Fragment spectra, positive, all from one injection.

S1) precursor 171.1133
112.0384 = 56 C5H6NO2+; 126.0916 = 100 C7H12NO+; 126.1223 = 9
ID: [M+H]+ of C8H14N2O2: Levetiracetam, CCC(C(N)=O)N1CCCC1=O. Eluted at 1.4 min.
Candidates for C8H14N2O2 [M+H]+, with the chance of each: Levetiracetam, CCC(C(N)=O)N1CCCC1=O: 0.90 | other: 0.10

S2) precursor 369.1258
107.0482 = 13 C7H7O+; 165.0384 = 17; 165.0693 = 100 C13H9+; 166.0730 = 52; 170.2011 = 5; 175.2267 = 6; 196.0904 = 15; 241.1157 = 7; 243.0571 = 41; 243.1111 = 9; 256.1230 = 36 C20H16+•; 271.1788 = 4
ID: C21H22O4P+; most likely C21H21O4P as [M+H]+. No structure assigned. Eluted at 4.8 min.
Candidates for C21H21O4P [M+H]+, with the chance of each: Tri-m-Tolyl Phosphate, Cc1cccc(OP(=O)(Oc2cccc(C)c2)Oc2cccc(C)c2)c1: 0.10 | Tris(4-methylphenyl) phosphate, Cc1ccc(OP(=O)(Oc2ccc(C)cc2)Oc2ccc(C)cc2)cc1: 0.10 | Tri-o-tolyl phosphate, Cc1ccccc1OP(=O)(Oc1ccccc1C)Oc1ccccc1C: 0.10 | Cc1ccc(OP(=O)(Oc2cccc(C)c2)Oc2cccc(C)c2)cc1: 0.09 | (3-methylphenyl) bis(4-methylphenyl) phosphate, Cc1ccc(OP(=O)(Oc2ccc(C)cc2)Oc2cccc(C)c2)cc1: 0.05 | other: 0.56

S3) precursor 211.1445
110.0602 = 5 C6H8NO+; 114.0900 = 91 C6H12NO+; 126.0790 = 39; 126.0917 = 14 C7H12NO+; 137.0747 = 6; 138.1286 = 35 C9H16N+; 139.1302 = 17; 139.1507 = 6; 154.0756 = 56; 154.1286 = 6; 155.1510 = 13; 183.1458 = 39; 194.1121 = 6; 211.1438 = 100 precursor
ID: [M+H]+ of C11H18N2O2: Cyclo(proline-leucine), CC(C)CC1NC(=O)C2CCCN2C1=O, or an isomer much like it. Eluted at 1.7 min.
Candidates for C11H18N2O2 [M+H]+, with the chance of each: Cyclo(proline-leucine), CC(C)CC1NC(=O)C2CCCN2C1=O: 0.33 | other: 0.67

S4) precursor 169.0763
115.0541 = 20 C9H7+; 115.0816 = 1; 115.9604 = 2; 115.9824 = 1; 142.0634 = 2; 143.0611 = 2 C9H7N2+; 169.0764 = 100 precursor
ID: C11H9N2+; most likely C11H8N2 as [M+H]+. No structure assigned. Eluted at 1.8 min.
Candidates for C11H8N2 [M+H]+, with the chance of each: Norharman, c1ccc2c(c1)[nH]c1cnccc12: 0.18 | 5-Carboline, c1ccc2c(c1)[nH]c1ccncc12: 0.06 | Carboline, c1ccc2c(c1)[nH]c1ncccc12: 0.04 | other: 0.72

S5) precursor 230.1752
109.0997 = 7; 125.1316 = 5 C9H17+; 149.1312 = 17 C11H17+; 166.1597 = 23 C11H20N+; 167.1396 = 8; 176.1388 = 7; 177.1256 = 3; 184.1672 = 7; 194.1543 = 32 C12H20NO+; 195.1477 = 9; 212.1649 = 100 C12H22NO2+; 213.1481 = 5 C12H21O3+; 213.1664 = 12
ID: C12H24NO3+; most likely C12H23NO3 as [M+H]+. No structure assigned. Eluted at 2.6 min.
Candidates for C12H23NO3 [M+H]+, with the chance of each: 12-amino-12-oxododecanoic acid, NC(=O)CCCCCCCCCCC(=O)O (in silico): 0.21 | other: 0.79

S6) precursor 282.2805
107.0852 = 4 C8H11+; 109.1021 = 8 C8H13+; 111.1170 = 6 C8H15+; 114.0925 = 9; 121.1018 = 5 C9H13+; 125.0942 = 4; 142.1223 = 11 C8H16NO+; 149.1301 = 4; 163.1477 = 5; 167.1381 = 4; 247.2417 = 15 C18H31+; 248.2442 = 7; 265.2533 = 18 C18H33O+; 282.2802 = 100 precursor
ID: Composition C18H36NO+; not identified further. Eluted at 5.2 min.

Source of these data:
Species: Salinispora fenicalii
Acquired on: 6520 Quadrupole Time-of-Flight LC/MS
Run details: time: day 7; extract: ethyl acetate; medium: A1 medium; setting: isolation site: Palau; strain: CNR_942
Project: Salinispora chemotyping project
